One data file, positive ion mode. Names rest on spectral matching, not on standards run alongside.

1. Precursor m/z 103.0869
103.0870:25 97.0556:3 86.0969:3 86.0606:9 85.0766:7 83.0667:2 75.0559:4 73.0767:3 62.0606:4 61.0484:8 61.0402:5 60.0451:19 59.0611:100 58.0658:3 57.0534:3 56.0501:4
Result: C4H11N2O+; most likely C4H10N2O as [M+H]+. No structure assigned. RT = 1097 s.
Peak formulas, by exact mass: 56.0501: C3H6N+ loss of CH5NO; 59.0611: C2H7N2+ loss of C2H4O; 60.0451: C2H6NO+ loss of C2H5N; 85.0766: C4H9N2+ loss of H2O; 86.0606: C4H8NO+ loss of NH3; 103.0870: precursor
Structure candidates for C4H10N2O [M+H]+, most likely first: 2,5-dimethyl-1,3,4-oxadiazolidine, CC1NNC(C)O1 (9%); 3,5-dimethyl-1,2,4-oxadiazolidine, CC1NOC(C)N1 (3%); something else (88%)

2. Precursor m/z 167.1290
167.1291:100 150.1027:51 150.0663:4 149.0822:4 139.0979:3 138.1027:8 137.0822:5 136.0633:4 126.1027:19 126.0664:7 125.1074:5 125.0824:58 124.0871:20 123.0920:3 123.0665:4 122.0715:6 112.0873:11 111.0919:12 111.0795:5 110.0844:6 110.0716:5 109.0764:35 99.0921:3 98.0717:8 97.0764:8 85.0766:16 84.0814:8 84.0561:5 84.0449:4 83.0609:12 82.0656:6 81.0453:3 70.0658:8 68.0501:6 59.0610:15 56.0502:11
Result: Composition C8H15N4+; not identified further. RT = 1084 s.
Peak formulas, by exact mass: 56.0502: C3H6N+; 59.0610: C2H7N2+; 68.0501: C4H6N+ loss of C4H9N3; 70.0658: C4H8N+ loss of C4H7N3; 81.0453: C4H5N2+ loss of C4H10N2; 82.0656: C5H8N+ loss of C3H7N3; 83.0609: C4H7N2+ loss of C4H8N2; 84.0561: C3H6N3+ loss of C5H9N; 84.0814: C5H10N+ loss of C3H5N3; 85.0766: C4H9N2+ loss of C4H6N2; 97.0764: C5H9N2+ loss of C3H6N2; 98.0717: C4H8N3+ loss of C4H7N; 99.0921: C5H11N2+ loss of C3H4N2; 109.0764: C6H9N2+ loss of C2H6N2; 110.0716: C5H8N3+ loss of C3H7N; 111.0919: C6H11N2+ loss of C2H4N2; 112.0873: C5H10N3+ loss of C3H5N; 122.0715: C6H8N3+ loss of C2H7N; 123.0665: C5H7N4+ loss of C3H8; 123.0920: C7H11N2+ loss of CH4N2; 124.0871: C6H10N3+ loss of C2H5N; 125.0824: C5H9N4+ loss of C3H6; 125.1074: C7H13N2+ loss of CH2N2; 126.1027: C6H12N3+ loss of C2H3N; 137.0822: C6H9N4+ loss of C2H6; 138.1027: C7H12N3+ loss of CH3N; 139.0979: C6H11N4+ loss of C2H4; 150.1027: C8H12N3+ loss of NH3; 167.1291: precursor

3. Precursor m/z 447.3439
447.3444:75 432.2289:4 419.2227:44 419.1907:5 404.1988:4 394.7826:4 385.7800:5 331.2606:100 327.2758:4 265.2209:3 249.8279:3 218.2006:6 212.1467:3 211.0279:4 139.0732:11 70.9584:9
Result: C26H48NaO4+; most likely C26H48O4 as [M+Na]+. No structure assigned. Class: Fatty Acyls. RT = 1092 s.
Peak formulas, by exact mass: 139.0732: C6H12NaO2+; 331.2606: C20H36NaO2+; 447.3444: precursor
Structure candidates for C26H48O4 [M+Na]+, most likely first: 10-hexanoyloxyicos-11-enoic acid, CCCCCCCCC=CC(CCCCCCCCC(=O)O)OC(=O)CCCCC (30%); CCCCCCCCCC=CC(CCCCCCCC(=O)O)OC(=O)CCCCC (in silico) (5%); something else (65%)

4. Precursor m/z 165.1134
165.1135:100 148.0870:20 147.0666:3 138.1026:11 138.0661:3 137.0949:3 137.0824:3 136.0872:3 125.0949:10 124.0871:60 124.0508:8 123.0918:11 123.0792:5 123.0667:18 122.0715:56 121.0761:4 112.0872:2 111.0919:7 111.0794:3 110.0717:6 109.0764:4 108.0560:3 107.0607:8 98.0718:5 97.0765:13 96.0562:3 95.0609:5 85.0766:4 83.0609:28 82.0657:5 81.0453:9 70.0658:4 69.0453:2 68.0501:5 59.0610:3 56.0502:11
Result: Composition C8H13N4+; not identified further. RT = 1093 s.
Peak formulas, by exact mass: 56.0502: C3H6N+; 59.0610: C2H7N2+; 68.0501: C4H6N+ loss of C4H7N3; 70.0658: C4H8N+ loss of C4H5N3; 81.0453: C4H5N2+ loss of C4H8N2; 82.0657: C5H8N+ loss of C3H5N3; 83.0609: C4H7N2+ loss of C4H6N2; 85.0766: C4H9N2+ loss of C4H4N2; 95.0609: C5H7N2+ loss of C3H6N2; 96.0562: C4H6N3+ loss of C4H7N; 97.0765: C5H9N2+ loss of C3H4N2; 98.0718: C4H8N3+ loss of C4H5N; 107.0607: C6H7N2+ loss of C2H6N2; 108.0560: C5H6N3+ loss of C3H7N; 109.0764: C6H9N2+ loss of C2H4N2; 110.0717: C5H8N3+ loss of C3H5N; 111.0919: C6H11N2+ loss of C2H2N2; 121.0761: C7H9N2+ loss of CH4N2; 122.0715: C6H8N3+ loss of C2H5N; 123.0667: C5H7N4+ loss of C3H6; 123.0918: C7H11N2+ loss of CH2N2; 124.0871: C6H10N3+ loss of C2H3N; 136.0872: C7H10N3+ loss of CH3N; 137.0824: C6H9N4+ loss of C2H4; 138.1026: C7H12N3+ loss of HCN; 148.0870: C8H10N3+ loss of NH3; 165.1135: precursor

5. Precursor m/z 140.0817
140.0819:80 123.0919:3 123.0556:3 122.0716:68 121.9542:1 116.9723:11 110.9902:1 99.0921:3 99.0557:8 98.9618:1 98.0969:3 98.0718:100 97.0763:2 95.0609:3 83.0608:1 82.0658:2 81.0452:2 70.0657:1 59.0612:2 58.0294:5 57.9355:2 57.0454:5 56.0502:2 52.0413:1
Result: Composition C6H10N3O+; not identified further. Class: Organonitrogen compounds. RT = 1096 s.
Peak formulas, by exact mass: 57.0454: C2H5N2+ loss of C4H5NO; 58.0294: C2H4NO+ loss of C4H6N2; 98.0718: C4H8N3+ loss of C2H2O; 99.0557: C4H7N2O+ loss of C2H3N; 122.0716: C6H8N3+ loss of H2O; 140.0819: precursor

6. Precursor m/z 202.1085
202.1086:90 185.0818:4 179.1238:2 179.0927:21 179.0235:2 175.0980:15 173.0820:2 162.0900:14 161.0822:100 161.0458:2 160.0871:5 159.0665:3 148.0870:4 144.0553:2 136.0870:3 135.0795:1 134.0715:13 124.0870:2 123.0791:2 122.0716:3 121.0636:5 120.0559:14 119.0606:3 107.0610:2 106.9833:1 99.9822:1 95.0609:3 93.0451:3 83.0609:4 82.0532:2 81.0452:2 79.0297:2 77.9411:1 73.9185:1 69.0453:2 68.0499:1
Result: Composition C10H12N5+; not identified further. RT = 1092 s.
Peak formulas, by exact mass: 120.0559: C6H6N3+ loss of C4H6N2; 134.0715: C7H8N3+ loss of C3H4N2; 160.0871: C9H10N3+ loss of CH2N2; 161.0822: C8H9N4+ loss of C2H3N; 162.0900: C8H10N4+•; 175.0980: C9H11N4+ loss of HCN; 202.1086: precursor

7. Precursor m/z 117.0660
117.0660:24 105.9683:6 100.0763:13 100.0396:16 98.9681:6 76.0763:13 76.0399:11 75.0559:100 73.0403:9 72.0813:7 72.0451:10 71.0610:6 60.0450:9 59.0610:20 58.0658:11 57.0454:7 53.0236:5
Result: C4H9N2O2+; most likely C4H8N2O2 as [M+H]+. No structure assigned. Class: Carboxylic acids and derivatives. RT = 1088 s.
Peak formulas, by exact mass: 57.0454: C2H5N2+ loss of C2H4O2; 58.0658: C3H8N+ loss of CHNO2; 59.0610: C2H7N2+ loss of C2H2O2; 60.0450: C2H6NO+ loss of C2H3NO; 71.0610: C3H7N2+ loss of CH2O2; 72.0451: C3H6NO+ loss of CH3NO; 73.0403: C2H5N2O+ loss of C2H4O; 75.0559: C2H7N2O+ loss of C2H2O; 76.0399: C2H6NO2+ loss of C2H3N; 100.0396: C4H6NO2+ loss of NH3; 117.0660: precursor
Structure candidates for C4H8N2O2 [M+H]+, most likely first: N-acetyl-2-aminoacetamide, CC(=O)NC(=O)CN (11%); N-Acetylglycinamide, CC(=O)NCC(N)=O (9%); something else (80%)

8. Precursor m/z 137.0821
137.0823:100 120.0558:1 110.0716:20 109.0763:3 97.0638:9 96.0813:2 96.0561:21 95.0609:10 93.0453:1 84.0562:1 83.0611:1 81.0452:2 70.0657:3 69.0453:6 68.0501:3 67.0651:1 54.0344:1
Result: Composition C6H9N4+; not identified further. RT = 1089 s.
Peak formulas, by exact mass: 54.0344: C3H4N+ loss of C3H5N3; 68.0501: C4H6N+ loss of C2H3N3; 69.0453: C3H5N2+ loss of C3H4N2; 70.0657: C4H8N+ loss of C2HN3; 81.0452: C4H5N2+ loss of C2H4N2; 83.0611: C4H7N2+ loss of C2H2N2; 84.0562: C3H6N3+ loss of C3H3N; 93.0453: C5H5N2+ loss of CH4N2; 95.0609: C5H7N2+ loss of CH2N2; 96.0561: C4H6N3+ loss of C2H3N; 110.0716: C5H8N3+ loss of HCN; 120.0558: C6H6N3+ loss of NH3; 137.0823: precursor

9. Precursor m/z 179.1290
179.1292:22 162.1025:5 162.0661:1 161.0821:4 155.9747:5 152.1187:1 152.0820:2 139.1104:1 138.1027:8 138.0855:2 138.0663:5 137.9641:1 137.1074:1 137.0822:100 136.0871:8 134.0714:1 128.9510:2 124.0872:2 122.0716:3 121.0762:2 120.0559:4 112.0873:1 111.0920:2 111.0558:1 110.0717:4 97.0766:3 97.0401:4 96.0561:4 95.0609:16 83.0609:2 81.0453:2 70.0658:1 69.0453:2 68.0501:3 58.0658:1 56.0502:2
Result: Composition C9H15N4+; not identified further. RT = 1086 s.
Peak formulas, by exact mass: 95.0609: C5H7N2+ loss of C4H8N2; 110.0717: C5H8N3+ loss of C4H7N; 136.0871: C7H10N3+ loss of C2H5N; 137.0822: C6H9N4+ loss of C3H6; 138.1027: C7H12N3+ loss of C2H3N; 162.1025: C9H12N3+ loss of NH3; 179.1292: precursor

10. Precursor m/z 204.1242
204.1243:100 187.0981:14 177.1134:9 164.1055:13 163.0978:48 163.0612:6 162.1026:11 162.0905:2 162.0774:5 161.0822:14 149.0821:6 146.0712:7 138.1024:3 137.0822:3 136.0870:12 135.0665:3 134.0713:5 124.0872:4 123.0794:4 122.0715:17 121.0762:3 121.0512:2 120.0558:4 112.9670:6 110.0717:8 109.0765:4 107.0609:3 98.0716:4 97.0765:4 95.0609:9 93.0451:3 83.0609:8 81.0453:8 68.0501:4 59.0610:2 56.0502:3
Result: Composition C10H14N5+; not identified further. RT = 1087 s.
Peak formulas, by exact mass: 56.0502: C3H6N+; 59.0610: C2H7N2+; 68.0501: C4H6N+; 81.0453: C4H5N2+; 83.0609: C4H7N2+; 93.0451: C5H5N2+; 95.0609: C5H7N2+; 97.0765: C5H9N2+; 98.0716: C4H8N3+; 107.0609: C6H7N2+ loss of C4H7N3; 109.0765: C6H9N2+ loss of C4H5N3; 110.0717: C5H8N3+ loss of C5H6N2; 120.0558: C6H6N3+ loss of C4H8N2; 121.0512: C5H5N4+ loss of C5H9N; 121.0762: C7H9N2+ loss of C3H5N3; 122.0715: C6H8N3+ loss of C4H6N2; 124.0872: C6H10N3+ loss of C4H4N2; 134.0713: C7H8N3+ loss of C3H6N2; 135.0665: C6H7N4+ loss of C4H7N; 136.0870: C7H10N3+ loss of C3H4N2; 137.0822: C6H9N4+ loss of C4H5N; 138.1024: C7H12N3+ loss of C3H2N2; 146.0712: C8H8N3+ loss of C2H6N2; 149.0821: C7H9N4+ loss of C3H5N; 161.0822: C8H9N4+ loss of C2H5N; 162.0774: C7H8N5+ loss of C3H6; 162.1026: C9H12N3+ loss of CH2N2; 163.0978: C8H11N4+ loss of C2H3N; 164.1055: C8H12N4+•; 187.0981: C10H11N4+ loss of NH3; 204.1243: precursor

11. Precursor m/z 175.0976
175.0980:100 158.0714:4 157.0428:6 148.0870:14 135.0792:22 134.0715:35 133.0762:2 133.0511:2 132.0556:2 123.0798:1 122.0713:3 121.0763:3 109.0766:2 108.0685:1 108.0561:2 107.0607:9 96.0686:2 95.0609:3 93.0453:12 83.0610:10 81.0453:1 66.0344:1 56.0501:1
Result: Composition C9H11N4+; not identified further. RT = 1096 s.
Peak formulas, by exact mass: 66.0344: C4H4N+; 83.0610: C4H7N2+ loss of C5H4N2; 93.0453: C5H5N2+ loss of C4H6N2; 95.0609: C5H7N2+ loss of C4H4N2; 107.0607: C6H7N2+ loss of C3H4N2; 108.0561: C5H6N3+ loss of C4H5N; 109.0766: C6H9N2+ loss of C3H2N2; 121.0763: C7H9N2+ loss of C2H2N2; 122.0713: C6H8N3+ loss of C3H3N; 132.0556: C7H6N3+ loss of C2H5N; 133.0511: C6H5N4+ loss of C3H6; 133.0762: C8H9N2+ loss of CH2N2; 134.0715: C7H8N3+ loss of C2H3N; 135.0792: C7H9N3+•; 148.0870: C8H10N3+ loss of HCN; 158.0714: C9H8N3+ loss of NH3; 175.0980: precursor

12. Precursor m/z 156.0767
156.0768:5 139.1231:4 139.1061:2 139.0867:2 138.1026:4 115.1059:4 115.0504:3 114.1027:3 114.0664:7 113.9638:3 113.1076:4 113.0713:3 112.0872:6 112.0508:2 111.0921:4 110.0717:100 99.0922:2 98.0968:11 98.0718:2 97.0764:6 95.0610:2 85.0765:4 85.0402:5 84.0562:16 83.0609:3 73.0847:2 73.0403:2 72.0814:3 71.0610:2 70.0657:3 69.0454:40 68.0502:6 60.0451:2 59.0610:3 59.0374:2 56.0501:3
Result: C6H10N3O2+; most likely C6H9N3O2 as [M+H]+. No structure assigned. RT = 1083 s.
Peak formulas, by exact mass: 68.0502: C4H6N+ loss of C2H4N2O2; 69.0454: C3H5N2+ loss of C3H5NO2; 84.0562: C3H6N3+ loss of C3H4O2; 85.0402: C3H5N2O+ loss of C3H5NO; 97.0764: C5H9N2+ loss of CHNO2; 110.0717: C5H8N3+ loss of CH2O2; 112.0872: C5H10N3+ loss of CO2; 114.0664: C4H8N3O+ loss of C2H2O; 156.0768: precursor
Structure candidates for C6H9N3O2 [M+H]+, most likely first: histidine, NC(Cc1c[nH]cn1)C(=O)O (13%); 3-(1-Pyrazolyl)-alanine, NC(Cn1cccn1)C(=O)O (7%); 2-(pyrazol-1-ylamino)propanoic acid, CC(Nn1cccn1)C(=O)O (7%); something else (73%)

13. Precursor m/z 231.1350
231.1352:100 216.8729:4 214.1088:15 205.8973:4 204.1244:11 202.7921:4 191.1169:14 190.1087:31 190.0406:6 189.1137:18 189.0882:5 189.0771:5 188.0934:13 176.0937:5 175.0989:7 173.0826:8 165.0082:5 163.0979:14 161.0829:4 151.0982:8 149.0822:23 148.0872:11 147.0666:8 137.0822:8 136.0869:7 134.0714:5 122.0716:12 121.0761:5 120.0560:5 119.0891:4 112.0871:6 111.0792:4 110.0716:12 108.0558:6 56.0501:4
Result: Composition C11H15N6+; not identified further. This ion alone may not settle the call. RT = 1090 s.
Peak formulas, by exact mass: 56.0501: C3H6N+; 108.0558: C5H6N3+; 110.0716: C5H8N3+; 112.0871: C5H10N3+; 120.0560: C6H6N3+; 121.0761: C7H9N2+; 122.0716: C6H8N3+; 134.0714: C7H8N3+ loss of C4H7N3; 136.0869: C7H10N3+ loss of C4H5N3; 137.0822: C6H9N4+ loss of C5H6N2; 147.0666: C7H7N4+ loss of C4H8N2; 148.0872: C8H10N3+ loss of C3H5N3; 149.0822: C7H9N4+ loss of C4H6N2; 151.0982: C7H11N4+ loss of C4H4N2; 161.0829: C8H9N4+ loss of C3H6N2; 163.0979: C8H11N4+ loss of C3H4N2; 173.0826: C9H9N4+ loss of C2H6N2; 175.0989: C9H11N4+ loss of C2H4N2; 176.0937: C8H10N5+ loss of C3H5N; 188.0934: C9H10N5+ loss of C2H5N; 189.0882: C8H9N6+ loss of C3H6; 189.1137: C10H13N4+ loss of CH2N2; 190.1087: C9H12N5+ loss of C2H3N; 191.1169: C9H13N5+•; 204.1244: C10H14N5+ loss of HCN; 214.1088: C11H12N5+ loss of NH3; 231.1352: precursor

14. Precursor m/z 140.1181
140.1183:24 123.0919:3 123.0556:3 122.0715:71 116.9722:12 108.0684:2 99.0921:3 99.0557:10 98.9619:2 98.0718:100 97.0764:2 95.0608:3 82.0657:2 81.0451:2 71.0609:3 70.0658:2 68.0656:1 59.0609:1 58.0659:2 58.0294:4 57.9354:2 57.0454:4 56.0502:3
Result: Composition C7H14N3+; not identified further. RT = 1098 s.
Peak formulas, by exact mass: 98.0718: C4H8N3+ loss of C3H6; 140.1183: precursor

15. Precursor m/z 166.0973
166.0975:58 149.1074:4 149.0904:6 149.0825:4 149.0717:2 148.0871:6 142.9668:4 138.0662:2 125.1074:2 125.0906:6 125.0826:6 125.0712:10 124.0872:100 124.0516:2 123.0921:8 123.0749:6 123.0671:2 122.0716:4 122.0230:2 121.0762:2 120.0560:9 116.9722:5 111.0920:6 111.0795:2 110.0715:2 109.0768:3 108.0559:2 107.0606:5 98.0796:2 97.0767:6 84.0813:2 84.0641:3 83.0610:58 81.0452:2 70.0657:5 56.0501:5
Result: C8H12N3O+; most likely C8H11N3O as [M+H]+. No structure assigned. RT = 1085 s.
Peak formulas, by exact mass: 56.0501: C3H6N+; 70.0657: C4H8N+ loss of C4H4N2O; 83.0610: C4H7N2+ loss of C4H5NO; 97.0767: C5H9N2+ loss of C3H3NO; 107.0606: C6H7N2+ loss of C2H5NO; 111.0920: C6H11N2+ loss of C2HNO; 120.0560: C6H6N3+ loss of C2H6O; 122.0716: C6H8N3+ loss of C2H4O; 123.0921: C7H11N2+ loss of HNCO; 124.0872: C6H10N3+ loss of C2H2O; 125.0712: C6H9N2O+ loss of C2H3N; 148.0871: C8H10N3+ loss of H2O; 166.0975: precursor
Structure candidates for C8H11N3O [M+H]+, most likely first: N-(2,5-dimethylpyrimidin-4-yl)acetamide, CC(=O)Nc1nc(C)ncc1C (in silico) (7%); CC(=O)Nc1cnc(C)nc1C (in silico) (4%); something else (89%)

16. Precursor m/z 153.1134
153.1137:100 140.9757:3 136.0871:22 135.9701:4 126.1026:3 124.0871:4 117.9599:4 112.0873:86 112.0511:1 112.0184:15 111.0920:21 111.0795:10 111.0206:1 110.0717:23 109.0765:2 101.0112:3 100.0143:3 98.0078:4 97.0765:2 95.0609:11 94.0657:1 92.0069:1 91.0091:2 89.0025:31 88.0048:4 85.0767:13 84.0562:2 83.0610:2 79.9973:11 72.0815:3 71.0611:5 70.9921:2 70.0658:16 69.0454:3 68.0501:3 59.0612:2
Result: Composition C7H13N4+; not identified further. RT = 1086 s.
Peak formulas, by exact mass: 70.0658: C4H8N+ loss of C3H5N3; 71.0611: C3H7N2+ loss of C4H6N2; 85.0767: C4H9N2+ loss of C3H4N2; 95.0609: C5H7N2+ loss of C2H6N2; 110.0717: C5H8N3+ loss of C2H5N; 111.0920: C6H11N2+ loss of CH2N2; 112.0873: C5H10N3+ loss of C2H3N; 124.0871: C6H10N3+ loss of CH3N; 136.0871: C7H10N3+ loss of NH3; 153.1137: precursor

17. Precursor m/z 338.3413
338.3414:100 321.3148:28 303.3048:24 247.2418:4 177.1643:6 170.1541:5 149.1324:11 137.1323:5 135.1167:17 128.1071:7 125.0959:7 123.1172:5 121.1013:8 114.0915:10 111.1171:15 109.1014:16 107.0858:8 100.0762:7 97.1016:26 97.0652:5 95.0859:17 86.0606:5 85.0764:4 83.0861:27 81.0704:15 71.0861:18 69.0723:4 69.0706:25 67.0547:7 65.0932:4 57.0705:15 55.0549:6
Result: Lipid FA 22:1 amide (C22H43NO, [M+H]+), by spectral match. (fatty acid amide). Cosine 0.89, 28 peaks. RT = 1089 s.
Peak formulas, by exact mass: 55.0549: C4H7+; 57.0705: C4H9+; 67.0547: C5H7+; 69.0706: C5H9+; 71.0861: C5H11+; 81.0704: C6H9+; 83.0861: C6H11+; 86.0606: C4H8NO+; 95.0859: C7H11+; 97.0652: C6H9O+; 97.1016: C7H13+; 100.0762: C5H10NO+; 107.0858: C8H11+; 109.1014: C8H13+; 111.1171: C8H15+; 114.0915: C6H12NO+; 121.1013: C9H13+; 123.1172: C9H15+; 125.0959: C8H13O+; 128.1071: C7H14NO+; 135.1167: C10H15+; 137.1323: C10H17+; 149.1324: C11H17+; 170.1541: C10H20NO+; 177.1643: C13H21+; 303.3048: C22H39+ loss of H2O + NH3; 338.3414: precursor

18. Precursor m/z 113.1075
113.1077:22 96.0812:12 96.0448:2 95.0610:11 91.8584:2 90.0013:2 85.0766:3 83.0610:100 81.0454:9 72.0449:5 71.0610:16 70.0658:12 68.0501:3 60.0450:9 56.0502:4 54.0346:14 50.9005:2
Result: C6H13N2+; most likely C6H12N2 as [M+H]+. No structure assigned. RT = 1085 s.
Peak formulas, by exact mass: 54.0346: C3H4N+ loss of C3H9N; 70.0658: C4H8N+ loss of C2H5N; 71.0610: C3H7N2+ loss of C3H6; 83.0610: C4H7N2+ loss of C2H6; 96.0812: C6H10N+ loss of NH3; 113.1077: precursor

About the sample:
Source: Spodoptera frugiperda fed on Gossypium (cotton)
MS platform: Q Exactive
Preparation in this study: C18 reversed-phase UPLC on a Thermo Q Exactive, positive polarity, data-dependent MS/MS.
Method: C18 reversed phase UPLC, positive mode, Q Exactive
Material: larval faeces
Study: Massive Cotton pos gutcontent faeces
Repository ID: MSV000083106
